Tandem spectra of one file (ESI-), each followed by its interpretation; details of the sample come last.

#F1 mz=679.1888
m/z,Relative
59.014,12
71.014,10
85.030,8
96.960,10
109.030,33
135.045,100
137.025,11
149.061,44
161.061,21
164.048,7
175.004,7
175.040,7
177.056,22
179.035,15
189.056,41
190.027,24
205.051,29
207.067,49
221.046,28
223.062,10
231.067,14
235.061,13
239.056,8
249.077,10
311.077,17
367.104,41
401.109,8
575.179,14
Best ion formula, uncertain: C31H35O17-. Confidence 0.83. Collision energy 27.5.

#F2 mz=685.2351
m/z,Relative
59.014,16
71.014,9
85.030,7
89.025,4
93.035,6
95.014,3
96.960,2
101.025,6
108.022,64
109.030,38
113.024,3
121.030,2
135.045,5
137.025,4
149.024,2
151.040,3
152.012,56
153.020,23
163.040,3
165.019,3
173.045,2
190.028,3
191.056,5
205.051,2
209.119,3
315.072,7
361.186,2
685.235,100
Fragments: 315.072 C13H15O9-, 153.020 C7H5O4-, 109.030 C6H5O2-, 85.030 C4H5O2-, 71.014 C3H3O2-, 59.014 C2H3O2-. Ion C31H41O17-, likely [M-H]- of C31H42O17; structure open. Confidence 0.96. Collision energy 27.5.

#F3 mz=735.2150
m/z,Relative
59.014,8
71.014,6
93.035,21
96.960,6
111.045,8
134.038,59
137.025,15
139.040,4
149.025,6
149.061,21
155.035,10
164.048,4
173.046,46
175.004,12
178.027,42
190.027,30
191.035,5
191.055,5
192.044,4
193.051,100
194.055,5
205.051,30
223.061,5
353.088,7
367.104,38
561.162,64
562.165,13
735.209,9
Assigned ions: 561.162 C27H29O13-, 367.104 C17H19O9-, 205.051 C11H9O4-, 193.051 C10H9O4-, 173.046 C7H9O5-, 149.061 C9H9O2-. Ion formula C34H39O18-; adduct and structure open. Confidence 0.99. Collision energy 27.5.

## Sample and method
Study organism: Phyllostachys edulis
MS platform: Q Exactive
Project: Reference metabolome of Phyllostachys edulis, several tissues, redundant spectra removed
